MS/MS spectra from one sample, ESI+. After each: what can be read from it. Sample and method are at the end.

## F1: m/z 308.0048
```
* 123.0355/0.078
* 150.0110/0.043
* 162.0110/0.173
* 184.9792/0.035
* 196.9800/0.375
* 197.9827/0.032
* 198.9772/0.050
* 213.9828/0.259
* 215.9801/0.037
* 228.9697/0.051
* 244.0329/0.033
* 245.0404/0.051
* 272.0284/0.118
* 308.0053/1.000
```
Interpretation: [M+H]+ of C15H8Cl2FNO: Quinoxyfen, Fc1ccc(Oc2ccnc3cc(Cl)cc(Cl)c23)cc1. Retention time: 240 s.
Assigned peaks: 150.0110 C8H5ClN+ | 162.0110 C9H5ClN+ | 213.9828 C9H6Cl2NO+ (*Oc1ccnc2cc(Cl)cc(Cl)c12) | 244.0329 C14H8ClFN+ loss of CHClO | 245.0404 C14H9ClFN+• | 272.0284 C15H8ClFNO+ loss of HCl | 308.0053 precursor
Chance of each structure for C15H8Cl2FNO [M+H]+: Quinoxyfen, Fc1ccc(Oc2ccnc3cc(Cl)cc(Cl)c23)cc1: 0.98 | something else: 0.02

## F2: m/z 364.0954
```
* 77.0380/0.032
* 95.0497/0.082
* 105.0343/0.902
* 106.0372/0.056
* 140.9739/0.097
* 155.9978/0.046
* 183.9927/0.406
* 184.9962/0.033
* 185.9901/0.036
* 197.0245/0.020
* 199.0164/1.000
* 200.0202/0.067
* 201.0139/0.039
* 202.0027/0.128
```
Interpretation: [M+H]+ of Benzoximate (C18H18ClNO5); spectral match. CCON=C(OC(=O)c1ccccc1)c1c(OC)ccc(Cl)c1OC. Retention time: 241 s.
Assigned peaks: 77.0380 C6H5+ phenyl | 95.0497 C6H7O+ | 105.0343 C7H5O+ benzoyl | 183.9927 C8H5ClO3+• | 199.0164 C9H8ClO3+ | 202.0027 C8H7ClO4+•

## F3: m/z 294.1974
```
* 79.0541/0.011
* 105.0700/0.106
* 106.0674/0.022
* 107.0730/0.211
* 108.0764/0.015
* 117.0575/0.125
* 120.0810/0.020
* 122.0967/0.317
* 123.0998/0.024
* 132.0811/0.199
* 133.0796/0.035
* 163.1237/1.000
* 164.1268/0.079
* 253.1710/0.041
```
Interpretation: Amitraz, C19H23N3, [M+H]+, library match (level 2). SMILES Cc1ccc(N=CN(C)C=Nc2ccc(C)cc2C)c(C)c1. Retention time: 243 s.
Assigned peaks: 79.0541 C6H7+ | 105.0700 C8H9+ (*c1ccc(C)cc1C) | 107.0730 C7H9N+• | 117.0575 C8H7N+• | 120.0810 C8H10N+ | 122.0967 C8H12N+ | 132.0811 C9H10N+ (*C=Nc1ccc(C)cc1C) | 163.1237 C10H15N2+ (*N(C)C=Nc1ccc(C)cc1C) | 253.1710 C17H21N2+ loss of C2H3N

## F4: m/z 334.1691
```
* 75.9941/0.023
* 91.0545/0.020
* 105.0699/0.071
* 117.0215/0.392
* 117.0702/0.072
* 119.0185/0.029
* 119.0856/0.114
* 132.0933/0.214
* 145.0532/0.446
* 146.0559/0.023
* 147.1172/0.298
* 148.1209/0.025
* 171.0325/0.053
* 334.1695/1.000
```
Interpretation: [M+H]+ of Tebufenpyrad (C18H24ClN3O); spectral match. CCc1nn(C)c(C(=O)NCc2ccc(C(C)(C)C)cc2)c1Cl. Retention time: 243 s.
Assigned peaks: 75.9941 C2H3ClN+ | 91.0545 C7H7+ benzyl/tropylium | 105.0699 C8H9+ | 117.0215 C4H6ClN2+ | 117.0702 C9H9+ | 119.0856 C9H11+ | 132.0933 C10H12+• | 145.0532 C6H10ClN2+ (*c1c(Cl)c(CC)nn1C) | 147.1172 C11H15+ (*Cc1ccc(C(C)(C)C)cc1) | 171.0325 C7H8ClN2O+ (*C(=O)c1c(Cl)c(CC)nn1C) | 334.1695 precursor

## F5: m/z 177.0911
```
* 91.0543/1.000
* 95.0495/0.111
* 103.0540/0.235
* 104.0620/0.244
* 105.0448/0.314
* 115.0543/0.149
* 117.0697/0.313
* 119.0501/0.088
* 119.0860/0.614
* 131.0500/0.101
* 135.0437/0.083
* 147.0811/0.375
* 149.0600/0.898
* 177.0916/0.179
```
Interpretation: Ion formula C11H13O2+; adduct and structure open. Retention time: 251 s.
Assigned peaks: 91.0543 C7H7+ loss of C4H6O2 | 95.0495 C6H7O+ loss of C5H6O | 103.0540 C8H7+ loss of C3H6O2 | 104.0620 C8H8+• | 115.0543 C9H7+ loss of C2H6O2 | 117.0697 C9H9+ loss of C2H4O2 | 119.0501 C8H7O+ loss of C3H6O | 119.0860 C9H11+ loss of C2H2O2 | 131.0500 C9H7O+ loss of C2H6O | 135.0437 C8H7O2+ loss of C3H6 | 147.0811 C10H11O+ loss of CH2O | 149.0600 C9H9O2+ loss of C2H4 | 177.0916 precursor

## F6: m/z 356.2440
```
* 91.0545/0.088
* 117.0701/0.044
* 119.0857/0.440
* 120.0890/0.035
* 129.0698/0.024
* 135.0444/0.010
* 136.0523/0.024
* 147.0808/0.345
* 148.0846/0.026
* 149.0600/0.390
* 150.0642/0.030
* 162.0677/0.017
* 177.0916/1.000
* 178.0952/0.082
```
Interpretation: [M+NH4]+, C19H30O5, CCCCOCCOCCOCc1cc2c(cc1CCC)OCO2, Piperonyl butoxide [level 2]. Retention time: 251 s.
Assigned peaks: 91.0545 C7H7+ benzyl/tropylium | 117.0701 C9H9+ | 119.0857 C9H11+ | 129.0698 C10H9+ | 135.0444 C8H7O2+ methylenedioxybenzyl or methoxybenzoyl | 147.0808 C10H11O+ | 149.0600 C9H9O2+ | 177.0916 C11H13O2+ (*Cc1cc2c(cc1CCC)OCO2)

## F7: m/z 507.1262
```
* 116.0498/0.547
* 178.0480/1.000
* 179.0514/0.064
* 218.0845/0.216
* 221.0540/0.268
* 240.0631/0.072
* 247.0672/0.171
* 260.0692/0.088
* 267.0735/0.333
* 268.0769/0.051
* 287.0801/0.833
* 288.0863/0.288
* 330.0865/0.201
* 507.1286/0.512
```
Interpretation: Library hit: Metaflumizone; C24H16F6N4O2; [M+H]+; c1cc(C#N)ccc1CC(=NNC(=O)Nc1ccc(OC(F)(F)F)cc1)c1cccc(C(F)(F)F)c1. Retention time: 254 s.
Assigned peaks: 116.0498 C8H6N+ (*Cc1ccc(C#N)cc1) | 178.0480 C7H7F3NO+ (*Nc1ccc(OC(F)(F)F)cc1) | 218.0845 C15H10N2+• | 221.0540 C8H8F3N2O2+ (*NC(=O)Nc1ccc(OC(F)(F)F)cc1) | 247.0672 C16H8FN2+ | 260.0692 C15H9F3N+ | 267.0735 C16H9F2N2+ | 507.1286 precursor

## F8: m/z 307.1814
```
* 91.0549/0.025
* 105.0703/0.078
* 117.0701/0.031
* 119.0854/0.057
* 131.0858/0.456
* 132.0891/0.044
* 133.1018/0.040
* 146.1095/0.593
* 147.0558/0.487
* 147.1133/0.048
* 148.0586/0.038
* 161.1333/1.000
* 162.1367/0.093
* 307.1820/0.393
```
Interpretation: Fenazaquin, C20H22N2O, [M+H]+, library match (level 2). SMILES CC(C)(C)c1ccc(CCOc2ncnc3ccccc23)cc1. Retention time: 256 s.
Assigned peaks: 91.0549 C7H7+ benzyl/tropylium | 105.0703 C8H9+ | 117.0701 C9H9+ | 119.0854 C9H11+ | 131.0858 C10H11+ | 133.1018 C10H13+ (*c1ccc(C(C)(C)C)cc1) | 146.1095 C11H14+• | 147.0558 C8H7N2O+ (*Oc1ncnc2ccccc12) | 161.1333 C12H17+ (*CCc1ccc(C(C)(C)C)cc1) | 307.1820 precursor

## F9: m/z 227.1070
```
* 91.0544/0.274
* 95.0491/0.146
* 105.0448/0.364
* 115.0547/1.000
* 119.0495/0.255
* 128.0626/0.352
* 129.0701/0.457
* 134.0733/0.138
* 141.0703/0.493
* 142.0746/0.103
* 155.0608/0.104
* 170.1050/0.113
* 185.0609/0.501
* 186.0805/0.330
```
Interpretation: Ion formula C15H15O2+; adduct and structure open. Retention time: 258 s.
Assigned peaks: 91.0544 C7H7+ | 95.0491 C6H7O+ | 115.0547 C9H7+ | 119.0495 C8H7O+ | 128.0626 C10H8+• | 129.0701 C10H9+ loss of C5H6O2 | 134.0733 C9H10O+• | 141.0703 C11H9+ loss of C4H6O2 | 185.0609 C12H9O2+ loss of C3H6

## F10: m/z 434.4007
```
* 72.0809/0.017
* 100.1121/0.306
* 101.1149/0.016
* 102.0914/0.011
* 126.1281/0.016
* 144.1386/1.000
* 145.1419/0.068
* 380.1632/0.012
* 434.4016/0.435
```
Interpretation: Level 4: C28H51NO2 | [M+H]+. Retention time: 268 s.
Assigned peaks: 100.1121 C6H14N+ | 144.1386 C8H18NO+ | 434.4016 precursor

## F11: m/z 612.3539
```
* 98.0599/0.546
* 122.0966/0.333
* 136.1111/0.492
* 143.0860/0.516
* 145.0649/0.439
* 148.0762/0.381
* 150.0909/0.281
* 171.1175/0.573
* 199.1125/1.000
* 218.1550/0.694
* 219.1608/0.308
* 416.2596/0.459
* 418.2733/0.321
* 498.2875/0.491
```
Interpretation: Level 3: related to the [M+H]+ ion of Moxidectin, CON=C1CC2(CC3CC(CC=C(C)CC(C)C=CC=C4COC5C(O)C(C)=CC(C(=O)O3)C45O)O2)OC(C(C)=CC(C)C)C1C, with -C2H4 (-28.0313 Da). Formula C35H49NO8, [M+H]+. The link is tentative. Retention time: 274 s.
Assigned peaks: 98.0599 C5H8NO+ | 122.0966 C8H12N+ | 143.0860 C11H11+ | 145.0649 C10H9O+ | 148.0762 C9H10NO+ | 150.0909 C9H12NO+ | 171.1175 C13H15+ | 199.1125 C14H15O+ | 218.1550 C14H20NO+ | 416.2596 C28H34NO2+ | 418.2733 C25H38O5+• | 498.2875 C29H40NO6+

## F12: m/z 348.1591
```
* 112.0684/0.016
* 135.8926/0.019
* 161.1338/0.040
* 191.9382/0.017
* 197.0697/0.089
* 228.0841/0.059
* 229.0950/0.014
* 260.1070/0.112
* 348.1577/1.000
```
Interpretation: Not annotated. Retention time: 278 s.

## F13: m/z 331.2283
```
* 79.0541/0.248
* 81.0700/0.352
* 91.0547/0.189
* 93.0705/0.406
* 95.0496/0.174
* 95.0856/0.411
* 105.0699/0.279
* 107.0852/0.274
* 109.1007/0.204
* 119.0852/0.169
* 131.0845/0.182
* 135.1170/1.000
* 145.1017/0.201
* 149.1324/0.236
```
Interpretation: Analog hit: 7-ethenyl-1,4a,7-trimethyl-6-oxo-2,3,4,8,8a,9,10,10a-octahydrophenanthrene-1-carboxylic acid | C=CC1(C)CC2CCC3C(C)(C(=O)O)CCCC3(C)C2=CC1=O | [M+H]+ | delta +14.0157 | +CH2. So [M+H]+ of C21H30O3. Reads as one more CH2 (methylated form or homolog). Treat the relationship as a lead only. Retention time: 281 s.
Assigned peaks: 79.0541 C6H7+ | 81.0700 C6H9+ | 91.0547 C7H7+ | 93.0705 C7H9+ | 95.0496 C6H7O+ | 95.0856 C7H11+ | 105.0699 C8H9+ | 107.0852 C8H11+ | 109.1007 C8H13+ | 119.0852 C9H11+ | 135.1170 C10H15+ | 145.1017 C11H13+ | 149.1324 C11H17+

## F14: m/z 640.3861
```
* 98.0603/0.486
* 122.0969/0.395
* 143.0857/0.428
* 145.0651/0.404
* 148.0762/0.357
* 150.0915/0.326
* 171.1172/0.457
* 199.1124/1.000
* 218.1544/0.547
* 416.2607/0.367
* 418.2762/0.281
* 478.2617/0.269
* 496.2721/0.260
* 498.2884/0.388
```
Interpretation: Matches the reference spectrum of Moxidectin. Formula C37H53NO8, ion [M+H]+, structure CON=C1CC2(CC3CC(CC=C(C)CC(C)C=CC=C4COC5C(O)C(C)=CC(C(=O)O3)C45O)O2)OC(C(C)=CC(C)C)C1C. Retention time: 285 s.
Assigned peaks: 98.0603 C5H8NO+ | 122.0969 C8H12N+ | 143.0857 C11H11+ | 145.0651 C10H9O+ | 148.0762 C9H10NO+ | 150.0915 C9H12NO+ | 171.1172 C13H15+ | 199.1124 C14H15O+ | 218.1544 C14H20NO+ | 416.2607 C28H34NO2+ | 418.2762 C28H36NO2+ | 478.2617 C29H36NO5+ | 496.2721 C29H38NO6+

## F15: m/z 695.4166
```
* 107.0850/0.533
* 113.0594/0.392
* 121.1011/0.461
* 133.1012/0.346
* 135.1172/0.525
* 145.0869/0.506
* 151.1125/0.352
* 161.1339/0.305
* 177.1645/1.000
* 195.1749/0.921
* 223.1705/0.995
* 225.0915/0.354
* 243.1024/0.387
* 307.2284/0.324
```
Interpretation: Ion formula C41H59O9+; adduct and structure open. Retention time: 294 s.
Assigned peaks: 107.0850 C8H11+ | 113.0594 C6H9O2+ | 121.1011 C9H13+ | 133.1012 C10H13+ | 135.1172 C10H15+ | 145.0869 C7H13O3+ | 151.1125 C10H15O+ | 177.1645 C13H21+ | 195.1749 C13H23O+ | 223.1705 C14H23O2+ | 225.0915 C15H13O2+ | 243.1024 C15H15O3+ | 307.2284 C19H31O3+

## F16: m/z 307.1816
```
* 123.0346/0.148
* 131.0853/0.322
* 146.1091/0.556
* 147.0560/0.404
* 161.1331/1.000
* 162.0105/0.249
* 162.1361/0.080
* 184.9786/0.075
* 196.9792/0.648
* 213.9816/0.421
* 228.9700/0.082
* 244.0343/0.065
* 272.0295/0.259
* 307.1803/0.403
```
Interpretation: Ion formula C20H23N2O+; adduct and structure open. Likely class: Diazanaphthalenes. Retention time: 299 s.
Assigned peaks: 131.0853 C10H11+ | 146.1091 C11H14+• | 147.0560 C8H7N2O+ | 161.1331 C12H17+ | 307.1803 precursor

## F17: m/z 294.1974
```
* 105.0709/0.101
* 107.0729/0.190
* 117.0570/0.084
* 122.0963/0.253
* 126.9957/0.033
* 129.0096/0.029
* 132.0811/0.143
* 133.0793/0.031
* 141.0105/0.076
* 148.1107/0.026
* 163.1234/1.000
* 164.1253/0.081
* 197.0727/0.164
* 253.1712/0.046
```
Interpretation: [M+H]+, C19H23N3, Cc1ccc(N=CN(C)C=Nc2ccc(C)cc2C)c(C)c1, Amitraz [level 2]. Retention time: 316 s.
Assigned peaks: 105.0709 C8H9+ (*c1ccc(C)cc1C) | 107.0729 C7H9N+• | 122.0963 C8H12N+ | 132.0811 C9H10N+ (*C=Nc1ccc(C)cc1C) | 163.1234 C10H15N2+ (*N(C)C=Nc1ccc(C)cc1C) | 253.1712 C17H21N2+ loss of C2H3N

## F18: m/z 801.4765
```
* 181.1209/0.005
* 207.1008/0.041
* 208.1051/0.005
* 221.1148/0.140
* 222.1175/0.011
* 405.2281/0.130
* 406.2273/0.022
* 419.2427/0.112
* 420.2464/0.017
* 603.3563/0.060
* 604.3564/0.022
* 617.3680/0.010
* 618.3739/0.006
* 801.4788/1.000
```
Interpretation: Trinactin, C43H70O12, [M+Na]+, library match (level 2). SMILES CCC1CC2CCC(O2)C(C)C(=O)OC(CC)CC2CCC(O2)C(C)C(=O)OC(CC)CC2CCC(O2)C(C)C(=O)OC(C)CC2CCC(O2)C(C)C(=O)O1. Retention time: 332 s.
Assigned peaks: 221.1148 C11H18NaO3+ | 405.2281 C23H33O6+ | 603.3563 C34H51O9+ | 801.4788 precursor

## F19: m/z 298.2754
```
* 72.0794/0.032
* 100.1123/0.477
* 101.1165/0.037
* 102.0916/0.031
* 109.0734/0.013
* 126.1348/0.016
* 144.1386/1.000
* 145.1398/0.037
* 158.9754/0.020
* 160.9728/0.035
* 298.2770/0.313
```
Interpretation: [M+H]+ of C18H35NO2: Spiroxamine, CCCN(CC)CC1COC2(CCC(C(C)(C)C)CC2)O1, or an isomer much like it. Likely class: Organooxygen compounds. Retention time: 336 s.
Assigned peaks: 100.1123 C6H14N+ | 144.1386 C8H18NO+ | 298.2770 precursor
Chance of each structure for C18H35NO2 [M+H]+: Spiroxamine, CCCN(CC)CC1COC2(CCC(C(C)(C)C)CC2)O1: 0.46 | something else: 0.54

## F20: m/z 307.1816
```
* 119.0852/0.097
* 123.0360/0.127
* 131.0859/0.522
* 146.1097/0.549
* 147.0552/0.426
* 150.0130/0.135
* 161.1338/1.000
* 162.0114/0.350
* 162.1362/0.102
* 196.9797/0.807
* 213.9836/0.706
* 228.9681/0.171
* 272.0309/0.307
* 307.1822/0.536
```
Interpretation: Ion formula C20H23N2O+; adduct and structure open. Retention time: 386 s.
Assigned peaks: 119.0852 C9H11+ | 131.0859 C10H11+ | 146.1097 C11H14+• | 147.0552 C8H7N2O+ | 161.1338 C12H17+ | 307.1822 precursor

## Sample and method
MS platform: maXis
Method: LC-MS/MS, qTOF maXis II HD
Material: pesticide standard mix 4
Run type: standard
Title: Pesticide standards on the qTOF Maxis II HD in positive and negative ionisation mode. Collected for the EU project 3D-Plant2Cells
